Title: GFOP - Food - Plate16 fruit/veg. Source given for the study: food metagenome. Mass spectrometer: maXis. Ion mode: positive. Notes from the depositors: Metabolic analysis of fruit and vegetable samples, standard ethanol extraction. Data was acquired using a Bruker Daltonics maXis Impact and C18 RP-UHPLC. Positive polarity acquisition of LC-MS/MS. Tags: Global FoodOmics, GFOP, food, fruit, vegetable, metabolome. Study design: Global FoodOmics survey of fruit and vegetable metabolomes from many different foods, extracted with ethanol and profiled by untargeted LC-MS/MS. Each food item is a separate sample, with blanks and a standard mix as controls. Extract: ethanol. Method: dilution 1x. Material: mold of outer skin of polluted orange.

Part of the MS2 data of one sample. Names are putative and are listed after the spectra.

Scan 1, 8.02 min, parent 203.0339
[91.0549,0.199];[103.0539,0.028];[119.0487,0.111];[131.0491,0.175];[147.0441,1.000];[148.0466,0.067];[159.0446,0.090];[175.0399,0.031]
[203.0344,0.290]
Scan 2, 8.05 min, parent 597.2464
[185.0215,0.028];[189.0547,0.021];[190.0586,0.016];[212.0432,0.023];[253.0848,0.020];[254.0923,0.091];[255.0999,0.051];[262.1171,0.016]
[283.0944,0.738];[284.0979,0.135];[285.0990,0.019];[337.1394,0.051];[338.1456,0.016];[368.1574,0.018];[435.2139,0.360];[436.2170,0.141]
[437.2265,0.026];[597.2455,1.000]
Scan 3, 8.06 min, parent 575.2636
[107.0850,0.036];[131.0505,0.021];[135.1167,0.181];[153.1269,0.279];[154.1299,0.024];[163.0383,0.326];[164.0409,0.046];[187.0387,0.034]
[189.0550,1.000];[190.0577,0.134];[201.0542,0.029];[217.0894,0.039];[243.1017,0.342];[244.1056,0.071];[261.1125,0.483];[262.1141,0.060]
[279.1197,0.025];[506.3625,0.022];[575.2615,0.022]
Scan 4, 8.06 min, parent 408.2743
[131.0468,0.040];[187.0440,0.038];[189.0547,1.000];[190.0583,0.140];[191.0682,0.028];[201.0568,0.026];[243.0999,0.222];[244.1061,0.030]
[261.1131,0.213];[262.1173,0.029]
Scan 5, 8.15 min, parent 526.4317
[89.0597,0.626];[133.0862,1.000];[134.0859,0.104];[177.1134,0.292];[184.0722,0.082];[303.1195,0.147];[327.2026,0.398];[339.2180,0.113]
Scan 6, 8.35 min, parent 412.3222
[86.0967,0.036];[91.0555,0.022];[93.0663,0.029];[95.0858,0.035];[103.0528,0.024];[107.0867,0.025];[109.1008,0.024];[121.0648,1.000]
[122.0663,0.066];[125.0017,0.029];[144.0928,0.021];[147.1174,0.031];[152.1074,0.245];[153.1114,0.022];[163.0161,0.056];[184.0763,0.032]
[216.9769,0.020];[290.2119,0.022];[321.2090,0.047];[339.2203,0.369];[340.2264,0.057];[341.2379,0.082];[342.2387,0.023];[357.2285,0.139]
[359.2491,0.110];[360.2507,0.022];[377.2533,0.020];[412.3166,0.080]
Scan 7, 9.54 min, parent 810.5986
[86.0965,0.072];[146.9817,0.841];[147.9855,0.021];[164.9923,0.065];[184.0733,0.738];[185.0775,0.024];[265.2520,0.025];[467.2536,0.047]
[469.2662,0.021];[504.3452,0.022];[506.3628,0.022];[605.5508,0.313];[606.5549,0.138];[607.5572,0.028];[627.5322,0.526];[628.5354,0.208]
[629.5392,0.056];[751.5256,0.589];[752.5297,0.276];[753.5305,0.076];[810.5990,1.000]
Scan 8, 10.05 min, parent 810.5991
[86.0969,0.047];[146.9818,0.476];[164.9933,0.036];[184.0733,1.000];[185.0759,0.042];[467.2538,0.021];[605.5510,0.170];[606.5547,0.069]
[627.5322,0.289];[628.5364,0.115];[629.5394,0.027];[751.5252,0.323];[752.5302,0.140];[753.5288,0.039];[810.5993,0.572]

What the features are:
1 (203.0339): The ion is C11H7O4+. Likely class: Coumarins and derivatives.
Annotated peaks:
  119.0487 C8H7O+
  131.0491 C9H7O+
  147.0441 C9H7O2+
  159.0446 C10H7O2+
  203.0344 C11H7O4+ (precursor)
2 (597.2464): Likely formula C34H38O8 ([M+Na]+, ion C34H38NaO8+).
Annotated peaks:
  254.0923 C14H15NaO3+•
  255.0999 C14H16NaO3+
  283.0944 C15H16NaO4+
  435.2139 C25H32NaO5+
  597.2455 C34H38NaO8+ (precursor)
3 (575.2636): The ion is C34H39O8+. Another ion of the same compound would help confirm this.
Annotated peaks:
  135.1167 C10H15+
  153.1269 C10H17O+
  163.0383 C9H7O3+
  189.0550 C11H9O3+
  243.1017 C15H15O3+
  261.1125 C15H17O4+
  575.2615 C34H39O8+ (precursor)
4 (408.2743): The ion is C23H38NO5+.
Annotated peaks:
  189.0547 C11H9O3+
5 (526.4317): Likely formula C27H56O8 ([M+NH4]+, ion C27H60NO8+).
Structure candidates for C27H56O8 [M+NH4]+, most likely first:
  CCCCCCCCCCCCCOCCOCCOCCOCCOCCOCCOCCO 0.19
  CCCCCCCCCCCC(C)OCCOCCOCCOCCOCCOCCOCCO (in silico) 0.10
  not listed 0.71
6 (412.3222): The ion is C27H42NO2+.
Annotated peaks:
  121.0648 C8H9O+
  152.1074 C9H14NO+
  412.3166 C27H42NO2+ (precursor)
7 (810.5986): The ion is C44H86NNaO8P+.
Annotated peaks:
  86.0965 C5H12N+
  146.9817 C2H5NaO4P+
  164.9923 C2H7NaO5P+
  467.2536 C23H41NaO6P+
  605.5508 C39H73O4+
  627.5322 C39H72NaO4+
  751.5256 C41H77NaO8P+
  810.5990 C44H86NNaO8P+ (precursor)
8 (810.5991): The ion is C44H86NNaO8P+.
Annotated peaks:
  86.0969 C5H12N+
  146.9818 C2H5NaO4P+
  605.5510 C39H73O4+
  627.5322 C39H72NaO4+
  751.5252 C41H77NaO8P+
  810.5993 C44H86NNaO8P+ (precursor)
